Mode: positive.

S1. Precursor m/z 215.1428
74.097; 626
86.110; 631
156.081; 615
157.026; 776
159.081; 1132 C11H11O+
159.117; 2120 C12H15+
172.125; 534 C13H16+•
187.111; 869 C13H15O+
187.147; 520 C14H19+
197.132; 536
215.143; 10000 C15H19O+ precursor
Call: Composition C15H19O+; not identified further. Confidence 0.96. Elutes at 4.4 min.
Structure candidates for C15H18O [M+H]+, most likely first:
  2,6,6-trimethyl-2,3,5,7-tetrahydro-s-indacen-1-one, CC1Cc2cc3c(cc2C1=O)CC(C)(C)C3: 14%
  8-methyltricyclo[7.4.1.01,5]tetradeca-6,10,12-trien-14-one, CC1C=CC2CCCC23C=CC=CC1C3=O: 9%
  3-(1,1-dimethyl-2,3-dihydroinden-5-yl)-2-methylprop-2-enal, CC(C=O)=Cc1ccc2c(c1)CCC2(C)C: 4%
  something else: 73%

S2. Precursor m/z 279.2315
55.055; 433 C4H7+
67.055; 6973 C5H7+
69.070; 1768 C5H9+
71.086; 436 C5H11+
81.070; 10000 C6H9+
83.086; 1105 C6H11+
85.065; 479 C5H9O+
85.101; 574 C6H13+
91.054; 519 C7H7+
93.070; 1405 C7H9+
95.086; 7334 C7H11+
107.086; 1311 C8H11+
109.101; 3738 C8H13+
113.096; 1116 C7H13O+
119.086; 463 C9H11+
121.101; 1635 C9H13+
123.117; 1820 C9H15+
131.086; 624 C10H11+
133.101; 538 C10H13+
135.117; 1333 C10H15+
137.132; 1465 C10H17+
147.117; 1080 C11H15+
149.133; 441 C11H17+
159.117; 603
163.112; 401 C11H15O+
173.132; 479
261.221; 1098 C18H29O+
279.232; 6240 C18H31O2+ precursor
Call: Composition C18H31O2+; not identified further. Confidence 1.00. Elutes at 4.5 min.

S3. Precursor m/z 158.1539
57.070; 1028 C4H9+
102.091; 4043 C5H12NO+
103.094; 82
116.107; 114
158.154; 10000 C9H20NO+ precursor
Call: Ion C9H20NO+, likely [M+H]+ of C9H19NO; structure open. Confidence 0.98. Elutes at 4.6 min.

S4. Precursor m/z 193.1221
58.066; 1479
81.070; 253
91.054; 338
93.070; 252
105.070; 2290 C8H9+
109.101; 215
111.968; 717
119.086; 10000 C9H11+
133.065; 731 C9H9O+
133.101; 905 C10H13+
135.044; 4695 C8H7O2+
137.096; 213
146.974; 207
147.117; 8398 C11H15+
148.121; 215
151.076; 210
161.061; 202
169.991; 206
175.112; 845 C12H15O+
193.122; 3333 C12H17O2+ precursor
Call: Composition C12H17O2+; not identified further. Confidence 1.00. Elutes at 4.6 min.

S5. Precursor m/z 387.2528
81.070; 999
93.070; 1292
95.085; 869 C7H11+
99.044; 1061
101.060; 1339
105.070; 955 C8H9+
107.085; 1604 C8H11+
119.085; 1087 C9H11+
121.101; 1069 C9H13+
133.101; 1108 C10H13+
147.117; 892 C11H15+
157.101; 1837 C12H13+
159.117; 1108 C12H15+
171.117; 936 C13H15+
173.133; 853 C13H17+
175.112; 1445 C12H15O+
185.132; 831 C14H17+
197.132; 972 C15H17+
209.132; 906
211.148; 947 C16H19+
243.137; 1228 C16H19O2+
287.201; 2988
323.237; 905
333.222; 1561 C24H29O+
351.232; 5894 C24H31O2+
369.243; 10000 C24H33O3+
370.246; 1440
387.253; 8823 C24H35O4+ precursor
Call: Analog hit: a known compound | CC(CCC(=O)O)C1CCC2C3CC(=O)C4CC(O)CCC4(C)C3CCC12C | [M+H-H2O]+ | delta +13.9793 | +O -H2. That gives C24H35O4+. Treat the relationship as a lead only. Elutes at 4.4 min.

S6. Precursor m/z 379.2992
67.055; 695 C5H7+
69.070; 744 C5H9+
81.070; 1553 C6H9+
83.086; 440 C6H11+
93.070; 739 C7H9+
95.086; 1215 C7H11+
107.085; 1313 C8H11+
109.101; 2668 C8H13+
119.086; 827 C9H11+
121.101; 1012 C9H13+
143.086; 760 C11H11+
145.101; 1129 C11H13+
147.117; 783 C11H15+
155.086; 609 C12H11+
157.101; 1243 C12H13+
159.117; 1184 C12H15+
169.102; 764 C13H13+
171.117; 701 C13H15+
183.117; 1163 C14H15+
185.133; 682 C14H17+
197.133; 1257 C15H17+
199.148; 734 C15H19+
211.148; 1182 C16H19+
225.165; 1025 C17H21+
251.180; 1117 C19H23+
253.195; 1161 C19H25+
361.289; 1080 C27H37+
379.300; 10000 C27H39O+ precursor
Call: Ion C27H39O+, likely [M+H-2H2O]+ of C27H42O3; structure open. Confidence 0.72. Elutes at 4.5 min.

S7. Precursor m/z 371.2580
81.070; 879 C6H9+
93.070; 905 C7H9+
95.085; 1010 C7H11+
105.070; 927 C8H9+
107.086; 1512 C8H11+
119.086; 833 C9H11+
121.101; 708 C9H13+
123.080; 698 C8H11O+
133.101; 765 C10H13+
145.101; 1610 C11H13+
147.117; 1169 C11H15+
157.102; 1356 C12H13+
159.117; 1561 C12H15+
175.112; 937 C12H15O+
185.132; 884 C14H17+
197.132; 790 C15H17+
199.148; 886 C15H19+
211.148; 784 C16H19+
213.164; 748 C16H21+
253.195; 809 C19H25+
271.206; 850 C19H27O+
317.225; 822 C24H29+
325.253; 1708 C23H33O+
331.190; 899
335.237; 2263 C24H31O+
353.248; 6812 C24H33O2+
354.251; 931
371.258; 10000 C24H35O3+ precursor
Call: Composition C24H35O3+; not identified further. Confidence 1.00. Elutes at 4.6 min.

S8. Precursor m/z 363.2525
67.055; 786 C5H7+
81.070; 1304 C6H9+
93.070; 1083 C7H9+
105.070; 2012 C8H9+
107.086; 2615 C8H11+
109.101; 1044 C8H13+
119.085; 970 C9H11+
121.101; 1289 C9H13+
133.102; 2119 C10H13+
135.117; 693 C10H15+
145.101; 1160 C11H13+
147.117; 1234 C11H15+
159.117; 5298 C12H15+
161.133; 965 C12H17+
165.093; 695
169.101; 691 C13H13+
171.117; 824 C13H15+
173.133; 1223 C13H17+
175.112; 1072 C12H15O+
185.133; 1255 C14H17+
211.149; 780
253.195; 4265 C19H25+
271.206; 2632 C19H27O+
281.228; 869
282.243; 829
327.232; 4871 C22H31O2+
345.243; 10000 C22H33O3+
346.248; 1187
Call: Ion C22H35O4+, likely [M+H]+ of C22H34O4; structure open. Confidence 0.81. Elutes at 4.6 min.
Structure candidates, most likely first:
  Dinorhyocholic acid, CC(C(=O)O)C1CCC2C3C(O)C(O)C4CC(O)CCC4(C)C3CCC12C as [M+H-H2O]+: 12%
  CC1C(=O)OC2CC3C4CCC5CC(O)C(O)CC5(C)C4CCC3(C)C21 as [M+H]+: 9%
  CC(C(=O)O)C1CCC2C3CCC4CC(O)CCC4(C)C3C(=O)CC12C as [M+H]+: 8%
  Dinoravicholic acid, CC(C(=O)O)C1C(O)CC2C3C(O)CC4CC(O)CCC4(C)C3CCC21C as [M+H-H2O]+: 7%
  something else: 64%

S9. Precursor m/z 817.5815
81.070; 1172 C6H9+
105.070; 224
107.085; 285
119.086; 295
131.086; 206
133.102; 342
135.117; 855 C10H15+
147.117; 361
159.117; 835 C12H15+
161.133; 618 C12H17+
199.148; 253
213.164; 261
227.180; 303
245.153; 362
248.109; 201
309.257; 352
337.252; 1335 C24H33O+
355.263; 10000 C24H35O2+
356.264; 1392
373.273; 4480 C24H37O3+
374.280; 293
391.284; 325
525.461; 203
Call: Composition C48H81O10+; not identified further. Likely class: Steroids and steroid derivatives. Confidence 1.00. Elutes at 4.4 min.
Structure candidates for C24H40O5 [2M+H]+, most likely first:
  Muricholic acid, CC(CCC(=O)O)C1CCC2C3C(O)C(O)C4CC(O)CCC4(C)C3CCC12C: 30%
  something else: 70%

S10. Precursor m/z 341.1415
81.070; 269
99.044; 1219 C5H7O2+
101.060; 290
133.101; 553 C10H13+
145.101; 251
147.080; 378
148.088; 775
163.075; 352
183.118; 252
187.111; 295
197.133; 254
199.112; 1230 C14H15O+
199.149; 267
201.128; 464 C14H17O+
215.143; 1003 C15H19O+
225.128; 406 C16H17O+
227.074; 2466 C11H15O3S+
243.138; 10000 C16H19O2+
244.141; 804
261.148; 8989 C16H21O3+
262.152; 686
323.236; 328
341.141; 751 C17H25O5S+ precursor
Call: Composition C17H25O5S+; not identified further. This ion alone may not settle the call. Confidence 0.93. Elutes at 4.4 min.

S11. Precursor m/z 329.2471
81.070; 1732 C6H9+
83.086; 1136 C6H11+
93.070; 2030 C7H9+
95.086; 1577 C7H11+
105.070; 1611 C8H9+
107.085; 2035 C8H11+
109.101; 1683 C8H13+
119.086; 2554 C9H11+
121.101; 2749 C9H13+
131.086; 1177 C10H11+
133.101; 2408 C10H13+
135.117; 2622 C10H15+
145.101; 3130 C11H13+
147.117; 4670 C11H15+
149.132; 1611 C11H17+
159.117; 2639 C12H15+
161.133; 5693 C12H17+
163.148; 1122 C12H19+
173.133; 3188 C13H17+
175.148; 2910 C13H19+
187.148; 1301 C14H19+
193.122; 1035 C12H17O2+
199.148; 1248 C15H19+
253.195; 2455 C19H25+
255.211; 10000 C19H27+
293.226; 1466 C22H29+
311.237; 3564 C22H31O+
329.247; 9951 C22H33O2+ precursor
Call: Composition C22H33O2+; not identified further. Confidence 1.00. Elutes at 4.5 min.

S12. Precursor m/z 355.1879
81.070; 413 C6H9+
93.070; 286
95.085; 296
105.070; 261
107.085; 224
109.101; 223
119.086; 265
121.101; 219
135.117; 210
145.101; 307
147.117; 293
157.101; 210
159.116; 461 C12H15+
161.133; 324
185.133; 237
213.164; 297
251.179; 304
269.189; 609 C19H25O+
315.195; 242
337.177; 10000 C20H26NaO3+
338.181; 925
355.188; 9375 C20H28NaO4+ precursor
Call: Ion C20H28NaO4+, likely [M+Na]+ of C20H28O4; structure open. Confidence 0.99. Elutes at 4.6 min.

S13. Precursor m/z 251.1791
81.070; 229
167.086; 206
181.102; 637 C14H13+
183.117; 248
195.117; 9678 C15H15+
196.120; 729
209.132; 940 C16H17+
221.132; 436 C17H17+
223.148; 1038 C17H19+
236.156; 1315 C18H20+•
251.180; 10000 C19H23+ precursor
Call: Composition C19H23+; not identified further. Confidence 0.99. Elutes at 4.6 min.

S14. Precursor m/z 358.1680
99.044; 745 C5H7O2+
133.101; 285
148.088; 290
199.112; 482 C14H15O+
215.143; 528 C15H19O+
225.127; 232
227.074; 2041 C11H15O3S+
243.138; 7671 C16H19O2+
244.142; 677
261.148; 10000 C16H21O3+
262.152; 737
323.132; 367
341.142; 3254 C17H25O5S+
342.146; 380
Call: Ion C17H28NO5S+, likely [M+NH4]+ of C17H24O5S; structure open. Confidence 0.97. Elutes at 4.4 min.

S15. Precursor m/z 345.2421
81.070; 978 C6H9+
93.070; 523 C7H9+
95.086; 1010 C7H11+
105.070; 1947 C8H9+
107.086; 1151 C8H11+
109.101; 579 C8H13+
119.086; 436 C9H11+
121.101; 2084 C9H13+
131.086; 1323 C10H11+
133.101; 1381 C10H13+
135.117; 978 C10H15+
145.101; 1307 C11H13+
147.117; 1542 C11H15+
159.117; 3608 C12H15+
161.132; 1526 C12H17+
171.117; 416 C13H15+
173.133; 1204 C13H17+
199.149; 603 C15H19+
253.195; 3857 C19H25+
254.200; 414
271.205; 2842 C19H27O+
281.226; 570 C21H29+
285.186; 555
299.237; 1643 C21H31O+
309.222; 1710 C22H29O+
327.196; 576
327.232; 5132 C22H31O2+
345.242; 10000 C22H33O3+ precursor
Call: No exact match. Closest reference: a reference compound, CC1(C(=O)O)CCCC2(C)C1CCC13CC(CCC21)C1(CO)OC31 ([M+H-H2O]+ 317.2111), shifted by +28.0313 (+C2H4). Ion formula C22H33O3+. The scaffold is a hypothesis. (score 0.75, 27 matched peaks). Elutes at 4.6 min.

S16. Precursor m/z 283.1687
81.070; 670 C6H9+
83.086; 235
93.070; 225
95.086; 906 C7H11+
131.086; 301
143.086; 1053 C11H11+
147.118; 211
155.086; 323
157.101; 378
167.086; 257
169.102; 798 C13H13+
173.132; 223
181.101; 2439 C14H13+
183.118; 242
189.091; 1417 C12H13O2+
195.117; 1407 C15H15+
197.132; 220
201.091; 262
203.108; 866 C13H15O2+
209.133; 762 C16H17+
210.141; 391
213.092; 825
227.107; 4744 C15H15O2+
228.112; 292
237.164; 10000 C18H21+
238.169; 1099
241.122; 742 C16H17O2+
283.169; 7271 C19H23O2+ precursor
Call: Tentative composition C19H23O2+. Confidence 0.81. Elutes at 4.6 min.

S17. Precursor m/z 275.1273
69.070; 210 C5H9+
79.054; 81 C6H7+
81.070; 190 C6H9+
91.054; 83 C7H7+
93.070; 88 C7H9+
95.049; 149 C6H7O+
95.086; 277 C7H11+
97.065; 110 C6H9O+
105.070; 342 C8H9+
107.086; 120 C8H11+
109.101; 86 C8H13+
119.086; 91 C9H11+
121.101; 237 C9H13+
133.065; 1359 C9H9O+
149.060; 274 C9H9O2+
151.075; 1053 C9H11O2+
159.117; 171 C12H15+
161.060; 360 C10H9O2+
162.068; 607 C10H10O2+•
173.133; 152 C13H17+
179.070; 842 C10H11O3+
183.117; 93 C14H15+
187.112; 145 C13H15O+
201.127; 139 C14H17O+
229.123; 155 C15H17O2+
229.195; 212
257.117; 451 C16H17O3+
275.128; 10000 C16H19O4+ precursor
Call: Composition C16H19O4+; not identified further. Confidence 1.00. Elutes at 4.4 min.

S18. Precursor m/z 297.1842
69.070; 645 C5H9+
81.070; 1246 C6H9+
85.101; 760 C6H13+
93.070; 1078 C7H9+
95.086; 1415 C7H11+
107.085; 1234 C8H11+
113.096; 939 C7H13O+
119.086; 634 C9H11+
131.086; 1823 C10H11+
133.101; 1004 C10H13+
145.101; 6499 C11H13+
157.101; 1320 C12H13+
169.101; 1097 C13H13+
181.101; 1091 C14H13+
183.117; 728 C14H15+
195.117; 5322 C15H15+
209.133; 1959 C16H17+
221.132; 650 C17H17+
223.148; 1359 C17H19+
236.156; 2307 C18H20+•
251.179; 7886 C19H23+
252.182; 750
269.154; 927 C18H21O2+
269.190; 986 C19H25O+
279.174; 828 C20H23O+
279.232; 894
282.161; 1061 C19H22O2+•
297.185; 10000 C20H25O2+ precursor
Call: Composition C20H25O2+; not identified further. Likely class: Prenol lipids. Confidence 1.00. Elutes at 4.6 min.

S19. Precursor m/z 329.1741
81.070; 411 C6H9+
85.065; 390
95.086; 520 C7H11+
107.086; 287 C8H11+
135.117; 276 C10H15+
143.086; 414 C11H11+
161.133; 432 C12H17+
181.101; 364 C14H13+
189.091; 859 C12H13O2+
195.117; 297 C15H15+
203.106; 756
209.133; 316 C16H17+
227.107; 1439 C15H15O2+
237.164; 4763 C18H21+
238.167; 617
241.123; 367
255.210; 582
283.169; 10000 C19H23O2+
284.172; 999
311.201; 285
329.178; 620 C20H25O4+ precursor
Call: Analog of Gibberellin A12 (C=C1CC23CC1CCC2C1(C)CCCC(C)(C(=O)O)C1C3C(=O)O); mass difference -4.0313, -H4. Formula C20H24O4, [M+H]+. The formula is firmer than the structure. Elutes at 4.4 min.

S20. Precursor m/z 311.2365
81.070; 781 C6H9+
93.070; 420 C7H9+
95.086; 1188 C7H11+
105.070; 442 C8H9+
107.085; 453 C8H11+
109.101; 794 C8H13+
133.101; 870 C10H13+
145.101; 1216 C11H13+
147.117; 422 C11H15+
157.102; 263 C12H13+
159.117; 772 C12H15+
171.117; 288 C13H15+
185.133; 1052 C14H17+
187.148; 1057 C14H19+
197.133; 278 C15H17+
199.148; 439 C15H19+
201.164; 1538 C15H21+
203.143; 379 C14H19O+
213.164; 307 C16H21+
217.159; 2084 C15H21O+
223.149; 277 C17H19+
237.163; 327 C18H21+
241.196; 1620 C18H25+
251.179; 341 C19H23+
253.195; 4626 C19H25+
254.200; 392
293.227; 2620 C22H29+
311.237; 10000 C22H31O+ precursor
Call: Composition C22H31O+; not identified further. Confidence 0.99. Elutes at 4.5 min.

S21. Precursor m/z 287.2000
81.070; 1737 C6H9+
83.086; 414 C6H11+
93.070; 1427 C7H9+
95.086; 2252 C7H11+
105.070; 1241 C8H9+
107.086; 1598 C8H11+
109.101; 1423 C8H13+
121.101; 630 C9H13+
131.086; 986 C10H11+
133.101; 2734 C10H13+
145.101; 1545 C11H13+
147.117; 1243 C11H15+
149.096; 453 C10H13O+
149.132; 1199 C11H17+
157.101; 436 C12H13+
159.117; 1768 C12H15+
171.117; 1214 C13H15+
173.133; 1455 C13H17+
175.148; 450 C13H19+
185.133; 1581 C14H17+
186.104; 428
191.107; 485 C12H15O2+
199.149; 551 C15H19+
205.122; 442 C13H17O2+
213.164; 570 C16H21+
241.195; 5137 C18H25+
269.189; 1979 C19H25O+
287.200; 10000 C19H27O2+ precursor
Call: Composition C19H27O2+; not identified further. Confidence 1.00. Elutes at 4.4 min.

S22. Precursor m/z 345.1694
107.086; 257
155.086; 208
157.101; 646 C12H13+
177.055; 812 C10H9O3+
217.086; 10000 C13H13O3+
218.089; 515
229.086; 762 C14H13O3+
243.102; 718 C15H15O3+
253.159; 887 C18H21O+
281.153; 216
299.164; 1329 C19H23O3+
345.170; 3892 C20H25O5+ precursor
Call: Composition C20H25O5+; not identified further. Confidence 1.00. Elutes at 4.6 min.

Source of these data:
Sample origin: Rattus norvegicus
Acquired on: Q Exactive
Preparation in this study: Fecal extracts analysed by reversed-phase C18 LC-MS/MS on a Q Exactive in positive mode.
Setting: normal light-dark cycle
Material: feces
Treatment: prebiotic diet
Study: ONR Primary - Rat - fecal
Accession: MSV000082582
